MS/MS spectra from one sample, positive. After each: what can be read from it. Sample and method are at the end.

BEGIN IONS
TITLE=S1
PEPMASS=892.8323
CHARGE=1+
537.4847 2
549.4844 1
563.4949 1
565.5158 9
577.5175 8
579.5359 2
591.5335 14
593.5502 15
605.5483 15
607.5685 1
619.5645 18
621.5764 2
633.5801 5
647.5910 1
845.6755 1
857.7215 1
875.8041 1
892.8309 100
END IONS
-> [M+NH4]+ of TG 53:1, C56H106O6 (rule-based lipid annotation). Sum composition; the individual chains are not resolved. Retention time: 10.9 min.
Fragment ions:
  577.5175: C37H69O4+
  579.5359: C37H71O4+
  591.5335: C38H71O4+
  593.5502: C38H73O4+
  605.5483: C39H73O4+
  607.5685: C39H75O4+
  619.5645: C40H75O4+
  633.5801: C41H77O4+
  892.8309: C56H110NO6+ (precursor)

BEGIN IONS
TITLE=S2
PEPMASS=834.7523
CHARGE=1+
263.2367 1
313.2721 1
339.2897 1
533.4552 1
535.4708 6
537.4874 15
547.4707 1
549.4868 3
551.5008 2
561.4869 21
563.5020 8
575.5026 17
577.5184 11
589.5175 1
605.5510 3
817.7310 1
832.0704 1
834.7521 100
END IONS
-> Lipid: TG 49:2 (C52H96O6, [M+NH4]+). Only the total of carbons and double bonds is known. Retention time: 10.4 min.
Fragment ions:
  339.2897: C21H39O3+
  533.4552: C34H61O4+
  535.4708: C34H63O4+
  537.4874: C34H65O4+
  547.4707: C35H63O4+
  549.4868: C35H65O4+
  551.5008: C35H67O4+
  561.4869: C36H65O4+
  563.5020: C36H67O4+
  575.5026: C37H67O4+
  577.5184: C37H69O4+
  589.5175: C38H69O4+
  605.5510: C39H73O4+
  817.7310: C52H97O6+ (loss of NH3)
  834.7521: C52H100NO6+ (precursor)

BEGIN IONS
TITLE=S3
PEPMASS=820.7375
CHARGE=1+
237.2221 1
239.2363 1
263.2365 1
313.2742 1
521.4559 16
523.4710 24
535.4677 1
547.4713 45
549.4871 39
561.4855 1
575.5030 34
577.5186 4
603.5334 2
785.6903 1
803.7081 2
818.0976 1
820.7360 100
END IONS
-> Level 3: TG 48:2 | C51H94O6 | [M+NH4]+. Retention time: 10.1 min.
Fragment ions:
  521.4559: C33H61O4+
  523.4710: C33H63O4+
  547.4713: C35H63O4+
  549.4871: C35H65O4+
  575.5030: C37H67O4+
  577.5186: C37H69O4+
  603.5334: C39H71O4+
  820.7360: C51H98NO6+ (precursor)

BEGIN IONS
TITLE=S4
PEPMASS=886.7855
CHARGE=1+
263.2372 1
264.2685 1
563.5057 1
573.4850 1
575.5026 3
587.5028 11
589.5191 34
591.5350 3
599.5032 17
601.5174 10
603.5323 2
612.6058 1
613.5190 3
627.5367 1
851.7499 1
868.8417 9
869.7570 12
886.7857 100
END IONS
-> triacylglycerol; TG 53:4; C56H100O6; [M+NH4]+. Retention time: 10.4 min.
Fragment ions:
  575.5026: C37H67O4+
  587.5028: C38H67O4+
  589.5191: C38H69O4+
  591.5350: C38H71O4+
  599.5032: C39H67O4+
  601.5174: C39H69O4+
  603.5323: C39H71O4+
  613.5190: C40H69O4+
  851.7499: C56H99O5+ (loss of H2O + NH3)
  869.7570: C56H101O6+ (loss of NH3)
  886.7857: C56H104NO6+ (precursor)

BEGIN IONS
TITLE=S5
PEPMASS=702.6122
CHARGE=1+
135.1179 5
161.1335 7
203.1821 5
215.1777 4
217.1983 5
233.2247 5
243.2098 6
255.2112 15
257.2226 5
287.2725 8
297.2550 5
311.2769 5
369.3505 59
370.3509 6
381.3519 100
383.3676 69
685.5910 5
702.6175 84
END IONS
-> [M+NH4]+ of C48H76O2: SE 28:1/20:5, CCC=CCC=CCC=CCC=CCC=CCCCC(=O)OC1CCC2(C)C(=CCC3C2CCC2(C)C(C(C)CCC(C)C(C)C)CCC32)C1, or an isomer much like it. Class: Steroids and steroid derivatives. Estimated probability 0.94. Retention time: 10.6 min.
Fragment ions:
  135.1179: C10H15+
  161.1335: C12H17+
  243.2098: C18H27+
  255.2112: C19H27+
  287.2725: C21H35+
  369.3505: C27H45+
  381.3519: C28H45+
  383.3676: C28H47+
  685.5910: C48H77O2+ (loss of NH3)
  702.6175: C48H80NO2+ (precursor)
Possible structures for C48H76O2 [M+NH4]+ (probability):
  SE 28:1/20:5, CCC=CCC=CCC=CCC=CCC=CCCCC(=O)OC1CCC2(C)C(=CCC3C2CCC2(C)C(C(C)CCC(C)C(C)C)CCC32)C1, p=0.46
  other, p=0.54

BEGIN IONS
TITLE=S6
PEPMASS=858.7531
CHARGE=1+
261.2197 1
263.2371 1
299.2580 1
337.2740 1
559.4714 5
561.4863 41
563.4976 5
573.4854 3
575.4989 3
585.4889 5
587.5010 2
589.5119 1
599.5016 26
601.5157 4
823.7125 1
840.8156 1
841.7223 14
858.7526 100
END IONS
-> Lipid: TG 51:4 (C54H96O6, [M+NH4]+). Retention time: 10.1 min.
Fragment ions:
  559.4714: C36H63O4+
  561.4863: C36H65O4+
  573.4854: C37H65O4+
  585.4889: C38H65O4+
  587.5010: C38H67O4+
  599.5016: C39H67O4+
  858.7526: C54H100NO6+ (precursor)

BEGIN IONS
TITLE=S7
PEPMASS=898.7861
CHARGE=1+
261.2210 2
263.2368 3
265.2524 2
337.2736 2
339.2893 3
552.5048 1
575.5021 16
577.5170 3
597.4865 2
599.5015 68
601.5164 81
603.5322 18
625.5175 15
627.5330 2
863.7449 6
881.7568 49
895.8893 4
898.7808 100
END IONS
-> [M+NH4]+ of TG 54:5, C57H100O6 (rule-based lipid annotation). Sum composition; the individual chains are not resolved. Retention time: 10.3 min.
Fragment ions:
  263.2368: C18H31O+
  575.5021: C37H67O4+
  599.5015: C39H67O4+
  601.5164: C39H69O4+
  603.5322: C39H71O4+
  625.5175: C41H69O4+
  863.7449: C57H99O5+ (loss of H2O + NH3)
  881.7568: C57H101O6+ (loss of NH3)
  898.7808: C57H104NO6+ (precursor)

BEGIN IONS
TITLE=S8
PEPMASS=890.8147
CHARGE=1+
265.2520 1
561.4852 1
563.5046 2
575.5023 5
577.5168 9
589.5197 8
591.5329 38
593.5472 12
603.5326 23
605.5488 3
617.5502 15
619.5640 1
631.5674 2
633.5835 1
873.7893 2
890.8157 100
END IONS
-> triacylglycerol; TG 53:2; C56H104O6; [M+NH4]+. Only the total of carbons and double bonds is known. Retention time: 10.8 min.
Fragment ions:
  563.5046: C36H67O4+
  575.5023: C37H67O4+
  577.5168: C37H69O4+
  589.5197: C38H69O4+
  591.5329: C38H71O4+
  603.5326: C39H71O4+
  605.5488: C39H73O4+
  617.5502: C40H73O4+
  631.5674: C41H75O4+
  873.7893: C56H105O6+ (loss of NH3)
  890.8157: C56H108NO6+ (precursor)

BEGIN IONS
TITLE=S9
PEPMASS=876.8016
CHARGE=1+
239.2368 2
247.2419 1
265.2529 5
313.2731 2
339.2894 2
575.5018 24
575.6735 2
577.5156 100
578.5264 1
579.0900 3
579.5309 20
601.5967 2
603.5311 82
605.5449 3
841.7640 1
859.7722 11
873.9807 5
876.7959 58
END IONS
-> Level 3: TG 52:2 | C55H102O6 | [M+NH4]+. Sum composition; the individual chains are not resolved. Retention time: 10.6 min.
Fragment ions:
  265.2529: C18H33O+
  575.5018: C37H67O4+
  859.7722: C55H103O6+ (loss of NH3)
  876.7959: C55H106NO6+ (precursor)

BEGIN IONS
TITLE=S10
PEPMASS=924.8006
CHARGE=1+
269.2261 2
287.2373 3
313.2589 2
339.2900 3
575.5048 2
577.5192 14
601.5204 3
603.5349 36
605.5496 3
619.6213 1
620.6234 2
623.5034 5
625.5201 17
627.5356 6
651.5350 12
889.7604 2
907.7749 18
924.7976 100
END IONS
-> [M+NH4]+ of TG 56:6, C59H102O6 (rule-based lipid annotation). Sum composition; the individual chains are not resolved. Retention time: 10.4 min.
Fragment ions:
  269.2261: C20H29+
  287.2373: C20H31O+
  339.2900: C21H39O3+
  575.5048: C37H67O4+
  577.5192: C37H69O4+
  601.5204: C39H69O4+
  603.5349: C39H71O4+
  605.5496: C39H73O4+
  619.6213: C45H79+
  623.5034: C41H67O4+
  625.5201: C41H69O4+
  627.5356: C41H71O4+
  651.5350: C43H71O4+
  889.7604: C59H101O5+ (loss of H2O + NH3)
  907.7749: C59H103O6+ (loss of NH3)
  924.7976: C59H106NO6+ (precursor)

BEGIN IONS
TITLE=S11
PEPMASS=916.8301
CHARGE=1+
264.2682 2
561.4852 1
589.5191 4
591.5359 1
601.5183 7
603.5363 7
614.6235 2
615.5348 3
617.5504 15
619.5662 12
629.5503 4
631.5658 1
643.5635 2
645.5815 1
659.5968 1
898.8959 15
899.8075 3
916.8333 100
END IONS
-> triacylglycerol; TG 55:3; C58H106O6; [M+NH4]+. Only the total of carbons and double bonds is known. Retention time: 10.8 min.
Fragment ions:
  264.2682: C18H34N+
  561.4852: C36H65O4+
  589.5191: C38H69O4+
  591.5359: C38H71O4+
  601.5183: C39H69O4+
  603.5363: C39H71O4+
  614.6235: C42H80NO+
  615.5348: C40H71O4+
  617.5504: C40H73O4+
  619.5662: C40H75O4+
  629.5503: C41H73O4+
  631.5658: C41H75O4+
  643.5635: C42H75O4+
  645.5815: C42H77O4+
  659.5968: C43H79O4+
  899.8075: C58H107O6+ (loss of NH3)
  916.8333: C58H110NO6+ (precursor)

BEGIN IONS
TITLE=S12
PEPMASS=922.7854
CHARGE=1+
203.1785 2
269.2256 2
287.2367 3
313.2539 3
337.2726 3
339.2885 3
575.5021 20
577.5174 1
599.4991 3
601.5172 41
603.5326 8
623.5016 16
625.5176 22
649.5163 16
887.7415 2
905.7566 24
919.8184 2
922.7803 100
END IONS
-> Level 3: TG 56:7 | C59H100O6 | [M+NH4]+. Sum composition; the individual chains are not resolved. Retention time: 10.2 min.
Fragment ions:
  269.2256: C20H29+
  287.2367: C20H31O+
  313.2539: C22H33O+
  337.2726: C21H37O3+
  339.2885: C21H39O3+
  575.5021: C37H67O4+
  601.5172: C39H69O4+
  603.5326: C39H71O4+
  623.5016: C41H67O4+
  625.5176: C41H69O4+
  649.5163: C43H69O4+
  905.7566: C59H101O6+ (loss of NH3)
  922.7803: C59H104NO6+ (precursor)

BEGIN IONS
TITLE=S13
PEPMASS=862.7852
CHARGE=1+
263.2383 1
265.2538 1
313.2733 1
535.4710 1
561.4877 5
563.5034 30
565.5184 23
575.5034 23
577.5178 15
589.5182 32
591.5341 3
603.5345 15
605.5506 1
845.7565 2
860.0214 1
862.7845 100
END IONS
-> Lipid: TG 51:2 (C54H100O6, [M+NH4]+). Only the total of carbons and double bonds is known. Retention time: 10.6 min.
Fragment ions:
  561.4877: C36H65O4+
  563.5034: C36H67O4+
  565.5184: C36H69O4+
  575.5034: C37H67O4+
  577.5178: C37H69O4+
  589.5182: C38H69O4+
  591.5341: C38H71O4+
  603.5345: C39H71O4+
  605.5506: C39H73O4+
  845.7565: C54H101O6+ (loss of NH3)
  862.7845: C54H104NO6+ (precursor)

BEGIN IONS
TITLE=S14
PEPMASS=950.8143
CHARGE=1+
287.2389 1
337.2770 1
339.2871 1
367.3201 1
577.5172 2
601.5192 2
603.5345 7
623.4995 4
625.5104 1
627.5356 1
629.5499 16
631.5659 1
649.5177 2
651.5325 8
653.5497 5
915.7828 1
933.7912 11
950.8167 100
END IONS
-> [M+NH4]+ of TG 58:7, C61H104O6 (rule-based lipid annotation). Sum composition; the individual chains are not resolved. Retention time: 10.4 min.
Fragment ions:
  287.2389: C20H31O+
  367.3201: C23H43O3+
  577.5172: C37H69O4+
  601.5192: C39H69O4+
  603.5345: C39H71O4+
  627.5356: C41H71O4+
  629.5499: C41H73O4+
  631.5659: C41H75O4+
  649.5177: C43H69O4+
  651.5325: C43H71O4+
  653.5497: C43H73O4+
  915.7828: C61H103O5+ (loss of H2O + NH3)
  933.7912: C61H105O6+ (loss of NH3)
  950.8167: C61H108NO6+ (precursor)

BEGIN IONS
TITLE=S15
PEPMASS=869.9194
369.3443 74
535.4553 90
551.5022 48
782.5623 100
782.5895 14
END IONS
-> Not annotated. Retention time: 10.2 min.

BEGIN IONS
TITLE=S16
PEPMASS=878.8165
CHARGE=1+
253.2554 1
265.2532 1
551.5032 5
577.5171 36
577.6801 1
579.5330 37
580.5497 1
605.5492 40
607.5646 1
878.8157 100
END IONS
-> Lipid: TG 52:1 (C55H104O6, [M+NH4]+). Retention time: 10.9 min.
Fragment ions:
  551.5032: C35H67O4+
  577.5171: C37H69O4+
  579.5330: C37H71O4+
  605.5492: C39H73O4+
  878.8157: C55H108NO6+ (precursor)

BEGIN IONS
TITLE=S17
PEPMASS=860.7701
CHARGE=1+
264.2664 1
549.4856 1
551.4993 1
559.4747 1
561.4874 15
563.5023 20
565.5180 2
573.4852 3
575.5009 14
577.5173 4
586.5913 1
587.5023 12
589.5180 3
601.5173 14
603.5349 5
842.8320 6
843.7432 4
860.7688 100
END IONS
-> triacylglycerol; TG 51:3; C54H98O6; [M+NH4]+. Only the total of carbons and double bonds is known. Retention time: 10.4 min.
Fragment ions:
  549.4856: C35H65O4+
  559.4747: C36H63O4+
  561.4874: C36H65O4+
  563.5023: C36H67O4+
  565.5180: C36H69O4+
  573.4852: C37H65O4+
  575.5009: C37H67O4+
  577.5173: C37H69O4+
  586.5913: C40H76NO+
  587.5023: C38H67O4+
  589.5180: C38H69O4+
  601.5173: C39H69O4+
  603.5349: C39H71O4+
  843.7432: C54H99O6+ (loss of NH3)
  860.7688: C54H102NO6+ (precursor)

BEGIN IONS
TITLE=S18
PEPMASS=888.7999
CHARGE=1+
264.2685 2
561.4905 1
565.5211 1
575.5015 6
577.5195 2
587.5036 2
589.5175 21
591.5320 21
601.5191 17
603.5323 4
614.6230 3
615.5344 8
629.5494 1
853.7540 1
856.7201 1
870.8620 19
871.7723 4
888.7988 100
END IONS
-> [M+NH4]+ of TG 53:3, C56H102O6 (rule-based lipid annotation). Only the total of carbons and double bonds is known. Retention time: 10.6 min.
Fragment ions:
  264.2685: C18H34N+
  561.4905: C36H65O4+
  575.5015: C37H67O4+
  577.5195: C37H69O4+
  587.5036: C38H67O4+
  589.5175: C38H69O4+
  591.5320: C38H71O4+
  601.5191: C39H69O4+
  603.5323: C39H71O4+
  614.6230: C42H80NO+
  615.5344: C40H71O4+
  629.5494: C41H73O4+
  871.7723: C56H103O6+ (loss of NH3)
  888.7988: C56H106NO6+ (precursor)

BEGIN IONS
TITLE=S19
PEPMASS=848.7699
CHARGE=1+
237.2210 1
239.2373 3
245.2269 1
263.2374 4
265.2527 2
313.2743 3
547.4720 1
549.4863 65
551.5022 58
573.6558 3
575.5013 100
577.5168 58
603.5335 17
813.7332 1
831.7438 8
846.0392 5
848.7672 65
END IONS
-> Level 3: TG 50:2 | C53H98O6 | [M+NH4]+. Only the total of carbons and double bonds is known. Retention time: 10.4 min.
Fragment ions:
  549.4863: C35H65O4+
  551.5022: C35H67O4+
  575.5013: C37H67O4+
  577.5168: C37H69O4+
  603.5335: C39H71O4+
  831.7438: C53H99O6+ (loss of NH3)
  848.7672: C53H102NO6+ (precursor)

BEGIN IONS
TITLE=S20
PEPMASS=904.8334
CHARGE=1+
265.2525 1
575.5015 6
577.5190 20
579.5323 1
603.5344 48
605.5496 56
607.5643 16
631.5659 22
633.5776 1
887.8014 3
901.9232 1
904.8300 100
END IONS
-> [M+NH4]+ of TG 54:2, C57H106O6 (rule-based lipid annotation). Sum composition; the individual chains are not resolved. Retention time: 10.9 min.
Fragment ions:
  575.5015: C37H67O4+
  577.5190: C37H69O4+
  603.5344: C39H71O4+
  605.5496: C39H73O4+
  607.5643: C39H75O4+
  631.5659: C41H75O4+
  904.8300: C57H110NO6+ (precursor)

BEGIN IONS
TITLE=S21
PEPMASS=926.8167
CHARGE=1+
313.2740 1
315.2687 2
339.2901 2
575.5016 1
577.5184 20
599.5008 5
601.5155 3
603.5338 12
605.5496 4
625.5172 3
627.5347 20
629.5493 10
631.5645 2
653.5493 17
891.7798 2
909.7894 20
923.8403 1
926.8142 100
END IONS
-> Lipid: TG 56:5 (C59H104O6, [M+NH4]+). Sum composition; the individual chains are not resolved. Retention time: 10.6 min.
Fragment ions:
  313.2740: C19H37O3+
  315.2687: C22H35O+
  339.2901: C21H39O3+
  575.5016: C37H67O4+
  577.5184: C37H69O4+
  599.5008: C39H67O4+
  603.5338: C39H71O4+
  605.5496: C39H73O4+
  625.5172: C41H69O4+
  627.5347: C41H71O4+
  629.5493: C41H73O4+
  631.5645: C41H75O4+
  653.5493: C43H73O4+
  891.7798: C59H103O5+ (loss of H2O + NH3)
  909.7894: C59H105O6+ (loss of NH3)
  926.8142: C59H108NO6+ (precursor)

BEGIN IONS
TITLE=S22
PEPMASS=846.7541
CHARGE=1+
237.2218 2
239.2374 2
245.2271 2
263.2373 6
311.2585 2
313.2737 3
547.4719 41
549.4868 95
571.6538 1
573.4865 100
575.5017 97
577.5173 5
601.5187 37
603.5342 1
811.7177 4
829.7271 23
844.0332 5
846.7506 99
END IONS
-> Lipid: TG 50:3 (C53H96O6, [M+NH4]+). Sum composition; the individual chains are not resolved. Retention time: 10.2 min.
Fragment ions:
  263.2373: C18H31O+
  547.4719: C35H63O4+
  549.4868: C35H65O4+
  573.4865: C37H65O4+
  575.5017: C37H67O4+
  577.5173: C37H69O4+
  601.5187: C39H69O4+
  829.7271: C53H97O6+ (loss of NH3)
  846.7506: C53H100NO6+ (precursor)

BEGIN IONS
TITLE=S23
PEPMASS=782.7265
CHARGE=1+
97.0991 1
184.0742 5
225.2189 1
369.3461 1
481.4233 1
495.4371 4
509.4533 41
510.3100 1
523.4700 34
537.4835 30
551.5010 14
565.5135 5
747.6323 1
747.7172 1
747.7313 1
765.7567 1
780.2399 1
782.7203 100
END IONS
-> triacylglycerol; TG 45:0; C48H92O6; [M+NH4]+. Retention time: 10.2 min.
Fragment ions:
  523.4700: C33H63O4+
  551.5010: C35H67O4+
  782.7203: C48H96NO6+ (precursor)

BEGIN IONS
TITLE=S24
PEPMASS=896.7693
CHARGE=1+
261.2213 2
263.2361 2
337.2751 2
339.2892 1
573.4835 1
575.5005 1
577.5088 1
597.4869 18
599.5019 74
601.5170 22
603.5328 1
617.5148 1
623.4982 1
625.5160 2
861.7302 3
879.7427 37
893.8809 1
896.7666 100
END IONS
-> triacylglycerol; TG 54:6; C57H98O6; [M+NH4]+. Retention time: 10.1 min.
Fragment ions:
  597.4869: C39H65O4+
  599.5019: C39H67O4+
  601.5170: C39H69O4+
  861.7302: C57H97O5+ (loss of H2O + NH3)
  879.7427: C57H99O6+ (loss of NH3)
  896.7666: C57H102NO6+ (precursor)

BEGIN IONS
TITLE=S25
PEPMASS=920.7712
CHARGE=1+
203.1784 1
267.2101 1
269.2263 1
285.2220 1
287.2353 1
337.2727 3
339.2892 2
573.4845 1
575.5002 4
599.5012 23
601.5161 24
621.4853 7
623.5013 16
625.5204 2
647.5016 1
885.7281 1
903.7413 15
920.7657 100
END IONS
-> Lipid: TG 56:8 (C59H98O6, [M+NH4]+). Retention time: 10.0 min.
Fragment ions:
  267.2101: C20H27+
  269.2263: C20H29+
  285.2220: C20H29O+
  337.2727: C21H37O3+
  339.2892: C21H39O3+
  599.5012: C39H67O4+
  601.5161: C39H69O4+
  621.4853: C41H65O4+
  623.5013: C41H67O4+
  625.5204: C41H69O4+
  647.5016: C43H67O4+
  903.7413: C59H99O6+ (loss of NH3)
  920.7657: C59H102NO6+ (precursor)

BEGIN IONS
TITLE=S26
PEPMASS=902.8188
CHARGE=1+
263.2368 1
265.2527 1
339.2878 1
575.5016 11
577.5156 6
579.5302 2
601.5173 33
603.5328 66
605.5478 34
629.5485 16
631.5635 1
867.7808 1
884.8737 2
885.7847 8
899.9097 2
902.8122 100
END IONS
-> Lipid: TG 54:3 (C57H104O6, [M+NH4]+). Retention time: 10.7 min.
Fragment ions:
  575.5016: C37H67O4+
  601.5173: C39H69O4+
  603.5328: C39H71O4+
  605.5478: C39H73O4+
  629.5485: C41H73O4+
  902.8122: C57H108NO6+ (precursor)

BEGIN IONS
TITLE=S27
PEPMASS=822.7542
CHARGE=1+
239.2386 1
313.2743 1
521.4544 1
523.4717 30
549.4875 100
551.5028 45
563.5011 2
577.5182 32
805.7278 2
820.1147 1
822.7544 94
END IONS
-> triacylglycerol; TG 48:1; C51H96O6; [M+NH4]+. Sum composition; the individual chains are not resolved. Retention time: 10.4 min.
Fragment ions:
  523.4717: C33H63O4+
  549.4875: C35H65O4+
  551.5028: C35H67O4+
  577.5182: C37H69O4+
  822.7544: C51H100NO6+ (precursor)

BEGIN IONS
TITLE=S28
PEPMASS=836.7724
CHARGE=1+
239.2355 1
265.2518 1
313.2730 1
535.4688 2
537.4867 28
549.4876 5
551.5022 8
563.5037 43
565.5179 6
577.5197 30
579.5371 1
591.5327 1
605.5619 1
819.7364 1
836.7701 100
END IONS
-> [M+NH4]+ of TG 49:1, C52H98O6 (rule-based lipid annotation). Sum composition; the individual chains are not resolved. Retention time: 10.5 min.
Fragment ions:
  537.4867: C34H65O4+
  549.4876: C35H65O4+
  551.5022: C35H67O4+
  563.5037: C36H67O4+
  565.5179: C36H69O4+
  577.5197: C37H69O4+
  836.7701: C52H102NO6+ (precursor)

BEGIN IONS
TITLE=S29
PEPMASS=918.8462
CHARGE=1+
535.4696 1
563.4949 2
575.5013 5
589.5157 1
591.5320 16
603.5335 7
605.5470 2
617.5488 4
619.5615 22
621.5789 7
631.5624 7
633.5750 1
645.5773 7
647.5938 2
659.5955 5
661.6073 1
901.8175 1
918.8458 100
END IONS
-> Lipid: TG 55:2 (C58H108O6, [M+NH4]+). Sum composition; the individual chains are not resolved. Retention time: 10.9 min.
Fragment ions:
  535.4696: C34H63O4+
  563.4949: C35H65NO4+•
  575.5013: C37H67O4+
  591.5320: C38H71O4+
  603.5335: C39H71O4+
  617.5488: C40H73O4+
  621.5789: C40H77O4+
  659.5955: C43H79O4+
  901.8175: C58H109O6+ (loss of NH3)
  918.8458: C58H112NO6+ (precursor)

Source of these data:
Species: Rattus norvegicus
Study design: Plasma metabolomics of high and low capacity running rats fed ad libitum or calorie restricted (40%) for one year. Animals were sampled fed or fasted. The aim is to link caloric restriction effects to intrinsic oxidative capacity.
Run details: material: plasma; genotype: low capacity runner; method: reversed phase LC-QTOF; feeding state: Fast; time: 52 weeks of diet; treatment: caloric restriction 40%
Title: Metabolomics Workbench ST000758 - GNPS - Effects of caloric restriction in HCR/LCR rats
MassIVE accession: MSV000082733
